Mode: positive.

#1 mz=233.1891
57.0694   100 (C4H9+)
179.1055   48
84.9590   16
95.0847   10 (C7H11+)
67.0538   8 (C5H7+)
109.1002   8 (C8H13+)
123.0431   8
56.9644   7
91.0535   7 (C7H7+)
55.0538   6 (C4H7+)
81.0693   6 (C6H9+)
69.0692   6 (C5H9+)
119.0845   6 (C9H11+)
107.0849   5 (C8H11+)
93.0690   5 (C7H9+)
133.1003   5 (C10H13+)
105.0692   5 (C8H9+)
71.0850   3
Identity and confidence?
The ion is C16H25O+. (p = 0.99). Elutes at 646 s.

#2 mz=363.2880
81.0691   100 (C6H9+)
67.0536   82 (C5H7+)
95.0847   79 (C7H11+)
93.0691   69 (C7H9+)
363.2878   65 (precursor)
69.0692   45 (C5H9+)
79.0535   40 (C6H7+)
121.1001   37 (C9H13+)
55.0538   36 (C4H7+)
109.1001   35 (C8H13+)
107.0847   33 (C8H11+)
91.0535   30 (C7H7+)
57.0330   30 (C3H5O+)
105.0690   26 (C8H9+)
135.1158   25 (C10H15+)
119.0846   21 (C9H11+)
83.0847   20 (C6H11+)
133.1006   20 (C10H13+)
131.0847   17 (C10H11+)
57.0693   15 (C4H9+)
145.1006   12 (C11H13+)
289.2510   11 (C20H33O+ loss of C3H6O2)
123.1164   11 (C9H15+)
147.1157   10 (C11H15+)
97.1004   10 (C7H13+)
173.1306   9 (C13H17+)
175.1474   9 (C13H19+)
163.1479   9
121.1090   8
149.1320   7 (C11H17+)
175.1105   7 (C12H15O+)
187.1470   7 (C14H19+)
177.1629   6 (C13H21+)
181.9483   6
191.0006   5
213.0205   5
Annotation?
The ion is C23H39O3+. (p = 1.00). Elutes at 748 s.

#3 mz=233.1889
57.0694   100 (C4H9+)
179.1057   45
84.9589   16
56.9643   9
81.0691   8 (C6H9+)
67.0536   8 (C5H7+)
95.0847   8 (C7H11+)
109.1005   8 (C8H13+)
123.0436   6
133.1013   5
55.0539   5 (C4H7+)
69.0692   5 (C5H9+)
91.0536   5 (C7H7+)
119.0844   4 (C9H11+)
105.0692   4
147.1159   4
107.0848   3
70.9725   3
56.0392   3
Identity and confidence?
The ion is C16H25O+. (p = 0.99). Elutes at 623 s.

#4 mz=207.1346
105.0690   100 (C8H9+)
91.0535   83 (C7H7+)
207.1351   69 (precursor)
179.0329   62
133.0638   62 (C9H9O+ loss of C4H10O)
161.0585   48
133.1004   40 (C10H13+ loss of C3H6O2)
136.1069   39
79.0535   36 (C6H7+)
107.0482   36 (C7H7O+)
95.0847   35 (C7H11+)
192.0919   35
93.0690   33 (C7H9+)
161.0953   32 (C11H13O+ loss of C2H6O)
67.0537   29 (C5H7+)
55.0538   29 (C4H7+)
135.1024   28
165.0531   27
119.0843   27 (C9H11+ loss of C4H8O2)
95.0483   26 (C6H7O+)
81.0690   25 (C6H9+)
161.0221   23
123.0795   23 (C8H11O+ loss of C5H8O)
107.0847   23 (C8H11+)
147.1159   22 (C11H15+ loss of C2H4O2)
179.0690   22
161.1314   21 (C12H17+ loss of CH2O2)
175.0382   20
151.0744   19 (C9H11O2+ loss of C4H8)
189.0533   19
193.0479   18
149.0953   17 (C10H13O+ loss of C3H6O)
137.0950   17 (C9H13O+ loss of C4H6O)
171.0121   17
121.0639   16 (C8H9O+ loss of C5H10O)
179.0523   15
Which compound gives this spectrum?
The ion is C13H19O2+. (p = 0.92). Elutes at 745 s.

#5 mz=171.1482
72.0437   100 (C3H6NO+ loss of C6H13N)
55.0538   52 (C4H7+)
89.0702   51 (C3H9N2O+ loss of C6H10)
81.0691   37 (C6H9+ loss of C3H10N2O)
83.0848   29 (C6H11+ loss of C3H8N2O)
171.1483   23 (precursor)
79.0535   19 (C6H7+ loss of C3H12N2O)
128.0612   17
156.0920   12
143.0010   8
143.0844   8
94.0598   7
128.9855   7
125.0588   6
93.0568   6
69.0692   5 (C5H9+)
157.0166   5
115.0531   5
92.0488   5 (C6H6N+ loss of C3H13NO)
108.9402   4
97.0639   4
57.0694   4
110.9560   4
62.9353   3
93.0694   3
153.0680   3
Best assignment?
Likely formula C9H18N2O ([M+H]+, ion C9H19N2O+). (p = 0.99). Elutes at 731 s.
Possible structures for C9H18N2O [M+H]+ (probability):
3-Cyclohexyl-1,1-dimethylurea, CN(C)C(=O)NC1CCCCC1: 36%
none of these: 64%

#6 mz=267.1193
267.1191   100 (precursor)
209.0774   79 (C9H14NaO4+ loss of C3H6O)
84.9590   50
179.1031   40 (C9H16NaO2+ loss of C3H4O3)
123.0409   19 (C5H8NaO2+)
57.0694   13 (C4H9+)
221.1152   10
81.0694   10 (C6H9+)
191.0666   9 (C9H12NaO3+ loss of C3H8O2)
102.9700   8
71.0851   8 (C5H11+)
67.0534   7 (C5H7+)
95.0850   7 (C7H11+)
69.0692   6 (C5H9+)
240.9445   6
147.1160   5 (C11H15+)
116.0480   5
55.0539   5 (C4H7+)
245.7998   5
What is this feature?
Likely formula C12H20O5 ([M+Na]+, ion C12H20NaO5+). (p = 0.91). Elutes at 536 s.

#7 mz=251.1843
59.0486   100 (C3H7O+)
84.9591   12
57.0329   11 (C3H5O+)
95.0484   11 (C6H7O+)
80.9470   9
81.0695   9 (C6H9+)
67.0538   8 (C5H7+)
57.0694   8 (C4H9+)
107.0847   8 (C8H11+)
197.0663   7
95.0848   6 (C7H11+)
69.0694   6 (C5H9+)
109.0638   6 (C7H9O+)
121.1001   6 (C9H13+)
93.0693   5 (C7H9+)
79.0537   5 (C6H7+)
135.1154   5 (C10H15+)
109.1000   5 (C8H13+)
55.0540   4 (C4H7+)
107.9651   4
153.0406   4
What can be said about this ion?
Likely formula C12H26O5 ([M+H]+, ion C12H27O5+). Likely class: Organooxygen compounds. (p = 0.99). Elutes at 712 s.
Possible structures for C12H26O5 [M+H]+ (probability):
Tetrapropylene glycol, CC(O)COC(C)COC(C)COC(C)CO: 41%
CCC(O)OC(C)COCC(C)OC(O)CC: 6%
CC(O)COC(C)COCC(C)OCC(C)O: 4%
none of these: 49%

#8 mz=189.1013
189.1012   100 (precursor)
161.1064   44 (C10H13N2+ loss of CO)
105.0690   23 (C8H9+ loss of C3H4N2O)
146.0829   22 (C9H10N2+•)
148.0746   19 (C9H10NO+ loss of C2H3N)
115.0533   14 (C9H7+ loss of C2H6N2O)
80.0488   13 (C5H6N+)
91.0534   12 (C7H7+ loss of C4H6N2O)
119.0846   12 (C9H11+ loss of C2H2N2O)
120.0800   12 (C8H10N+ loss of C3H3NO)
161.0585   12
117.0689   11 (C9H9+ loss of C2H4N2O)
133.1003   10 (C10H13+ loss of CN2O)
133.0638   9 (C9H9O+ loss of C2H4N2)
143.0846   9
147.0793   9 (C10H11O+ loss of CH2N2)
79.0536   9 (C6H7+)
172.0750   8 (C11H10NO+ loss of NH3)
133.0514   7 (C8H7NO+•)
108.0435   7 (C6H6NO+ loss of C5H7N)
134.0589   7 (C8H8NO+ loss of C3H5N)
128.0613   7 (C10H8+•)
70.0646   6 (C4H8N+)
132.0434   6 (C8H6NO+ loss of C3H7N)
145.0637   6 (C10H9O+ loss of CH4N2)
82.0644   6 (C5H8N+)
69.0329   6 (C4H5O+)
103.0536   6 (C8H7+ loss of C3H6N2O)
56.0490   6 (C3H6N+)
179.0689   5
131.0480   5 (C9H7O+ loss of C2H6N2)
171.1159   5
93.0692   5 (C7H9+ loss of C4H4N2O)
143.0484   5 (C10H7O+ loss of CH6N2)
129.0682   5 (C10H9+ loss of CH4N2O)
120.0434   5 (C7H6NO+ loss of C4H7N)
Identity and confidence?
Ion formula probably C11H13N2O+. (p = 0.89). Elutes at 743 s.

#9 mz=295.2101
59.0487   100 (C3H7O+)
103.0744   10 (C5H11O2+)
95.0845   5 (C7H11+)
235.1301   5
57.0331   4 (C3H5O+)
155.1054   4
237.1088   3
81.0692   3
What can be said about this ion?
Likely formula C14H30O6 ([M+H]+, ion C14H31O6+). Likely class: Organooxygen compounds. (p = 0.97). Elutes at 731 s.
Possible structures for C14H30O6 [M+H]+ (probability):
1,4-bis[2-(2-methoxyethoxy)ethoxy]butane, COCCOCCOCCCCOCCOCCOC: 6%
CC(O)COC(C)COCCOCC(C)OCC(C)O: 5%
none of these: 89%

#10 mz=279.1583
149.0222   100 (C8H5O3+)
84.9589   43
57.0694   14 (C4H9+)
232.9267   12
158.9263   10
250.9383   9
95.0849   8 (C7H11+)
81.0690   8 (C6H9+)
131.0005   8
176.9379   7
71.0851   7 (C5H11+)
204.9316   7
67.0538   6 (C5H7+)
251.9496   6
173.0112   6
102.9694   6
219.0555   6
112.9902   5
158.9961   5
186.9217   4
56.9645   4
109.1005   4 (C8H13+)
107.0851   4 (C8H11+)
55.0537   4
79.0538   4
93.0691   4
121.0277   3
121.1002   3
222.9408   3
Which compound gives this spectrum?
Likely formula C16H22O4 ([M+H]+, ion C16H23O4+). Likely class: Benzene and substituted derivatives. (p = 0.90). Elutes at 514 s.
Possible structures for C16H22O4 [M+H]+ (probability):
Octyl hydrogen phthalate, CCCCCCCCOC(=O)c1ccccc1C(=O)O: 10%
Dibutyl phthalate, CCCCOC(=O)c1ccccc1C(=O)OCCCC: 7%
Diisobutyl phthalate, CC(C)COC(=O)c1ccccc1C(=O)OCC(C)C: 6%
Butyl isobutyl phthalate, CCCCOC(=O)c1ccccc1C(=O)OCC(C)C: 3%
none of these: 74%

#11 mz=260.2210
260.2208   100 (precursor)
242.2103   49 (C14H28NO2+ loss of H2O)
88.0750   24
106.0854   12
84.9592   9
70.0646   9
102.0907   9
55.0538   6 (C4H7+)
183.9471   6
168.9244   5
229.0004   5
81.0694   4 (C6H9+)
169.9337   4
209.9860   3
79.9995   3
What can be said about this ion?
The ion is C14H30NO3+. (p = 1.00). Elutes at 518 s.

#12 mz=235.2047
57.0694   100 (C4H9+)
179.1055   50
84.9590   15
81.0691   10 (C6H9+)
67.0536   9 (C5H7+)
95.0847   8 (C7H11+)
235.2060   7 (precursor)
56.9645   7
123.0429   6
109.1006   6 (C8H13+)
105.0691   6 (C8H9+)
91.0533   5 (C7H7+)
119.0849   5 (C9H11+)
55.0538   5 (C4H7+)
107.0847   5 (C8H11+)
133.0999   4 (C10H13+)
217.1953   4
79.0538   4
93.0692   4
135.1154   4
225.0236   4
69.0697   4
117.0099   4
218.9019   3
174.8989   3
81.9552   3
147.1165   3
Which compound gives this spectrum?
Likely formula C16H26O ([M+H]+, ion C16H27O+). Likely class: Benzene and substituted derivatives. (p = 0.93). Elutes at 445 s.

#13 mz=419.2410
365.2098   100 (C24H29O3+ loss of 3 H2O)
383.2202   88 (C24H31O4+ loss of 2 H2O)
401.2310   78 (C24H33O5+ loss of H2O)
373.2360   63 (C23H33O4+ loss of CH2O2)
71.0849   59 (C5H11+)
149.0222   54 (C8H5O3+)
57.0694   48 (C4H9+)
125.0588   38 (C7H9O2+)
211.1471   38 (C16H19+)
419.2403   34 (precursor)
257.1526   34 (C17H21O2+)
85.1004   32 (C6H13+)
337.2155   31
239.1417   29 (C17H19O+)
86.0958   24
347.1990   24 (C24H27O2+ loss of H8O4)
145.1002   23 (C11H13+)
163.0141   22
184.0717   21 (C9H12O4+•)
355.2252   20 (C23H31O3+ loss of CH2O2 + H2O)
139.0743   18 (C8H11O2+)
339.2297   17 (C23H31O2+ loss of CH4O4)
133.1001   17 (C10H13+)
99.0431   16 (C5H7O2+)
111.0797   15 (C7H11O+)
285.1473   14 (C18H21O3+)
157.1004   13 (C12H13+)
245.1523   13 (C16H21O2+)
101.0590   13 (C5H9O2+)
159.1156   13 (C12H15+)
241.1571   13 (C17H21O+)
227.1415   12 (C16H19O+)
124.9988   12
213.1626   12 (C16H21+)
223.1473   12 (C17H19+)
119.0844   11 (C9H11+)
Annotation?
Formula only (level 4): ion C24H35O6+; adduct uncertain. Elutes at 744 s.

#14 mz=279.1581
149.0223   100 (C8H5O3+)
84.9589   36
57.0694   12 (C4H9+)
250.9370   11
81.0692   9 (C6H9+)
71.0849   9 (C5H11+)
176.9374   9
95.0847   8 (C7H11+)
67.0536   7 (C5H7+)
222.9422   7
102.9695   7
219.0564   6
56.9644   6
79.0535   6 (C6H7+)
109.1003   5 (C8H13+)
158.9269   5
107.0851   5 (C8H11+)
194.9476   4
164.9192   4
55.0540   3
93.0687   3
237.0280   3
191.0213   3
Best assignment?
Likely formula C16H22O4 ([M+H]+, ion C16H23O4+). Likely class: Benzene and substituted derivatives. (p = 0.96). Elutes at 480 s.
Possible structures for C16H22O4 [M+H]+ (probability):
Octyl hydrogen phthalate, CCCCCCCCOC(=O)c1ccccc1C(=O)O: 12%
Dibutyl phthalate, CCCCOC(=O)c1ccccc1C(=O)OCCCC: 7%
Diisobutyl phthalate, CC(C)COC(=O)c1ccccc1C(=O)OCC(C)C: 5%
Butyl isobutyl phthalate, CCCCOC(=O)c1ccccc1C(=O)OCC(C)C: 3%
none of these: 73%

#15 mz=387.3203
115.0857   100 (C5H11N2O+)
70.0645   44 (C4H8N+)
116.0697   15 (C5H10NO2+)
351.2992   6 (C21H39N2O2+ loss of 2 H2O)
91.0565   5
285.0084   5
369.3095   4 (C21H41N2O3+ loss of H2O)
133.0964   4 (C5H13N2O2+)
355.0687   4
83.0848   3 (C6H11+)
What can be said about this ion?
C21H42N2O4, [M+H]+: 3-hydroxyhexadecanoyl ornithine or an isomer (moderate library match). CCCCCCCCCCCCCC(O)CC(=O)NC(CCCN)C(=O)O Branching and double-bond position are not determined by this spectrum. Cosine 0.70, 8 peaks. Elutes at 745 s.

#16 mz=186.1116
186.1114   100 (precursor)
82.0644   43 (C5H8N+)
84.9589   20
84.0439   13 (C4H6NO+)
126.0541   12 (C6H8NO2+ loss of C3H8O)
56.9644   11
83.0483   9 (C5H7O+)
55.0538   8 (C4H7+)
57.0694   7 (C4H9+)
100.0747   6 (C5H10NO+ loss of C4H6O2)
130.1219   5 (C7H16NO+ loss of C2O2)
102.9685   5
144.0457   4
144.0631   4
What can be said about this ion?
The ion is C9H16NO3+. (p = 0.99). Elutes at 310 s.

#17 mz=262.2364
262.2366   100 (precursor)
214.2153   83 (C13H28NO+ loss of CH4O2)
88.0750   36 (C4H10NO+)
56.0490   21 (C3H6N+)
57.0694   16 (C4H9+)
58.0647   16 (C3H8N+)
74.0593   15 (C3H8NO+)
122.0804   12 (C4H12NO3+)
118.0853   9 (C5H12NO2+)
71.0849   5 (C5H11+)
214.1921   4
60.0440   3 (C2H6NO+)
85.1006   3 (C6H13+)
244.2261   3
86.0591   3
Annotation?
The ion is C14H32NO3+. (p = 0.98). Elutes at 739 s.

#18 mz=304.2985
91.0531   100 (C7H7+)
304.2987   92 (precursor)
212.2353   43 (C14H30N+ loss of C7H8)
58.0645   37 (C3H8N+)
84.9588   5
57.0694   5 (C4H9+)
Annotation?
The ion is C21H38N+. Likely class: Benzene and substituted derivatives. (p = 1.00). Elutes at 743 s.

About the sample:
Acquired on: Orbitrap Fusion Lumos
Run type: blank
Method: C18 HSS T3, positive mode
Project: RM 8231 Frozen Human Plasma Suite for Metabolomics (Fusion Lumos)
Tags: metabolomics, reference material, plasma, high resolution, orbitrap, SRM
Accession: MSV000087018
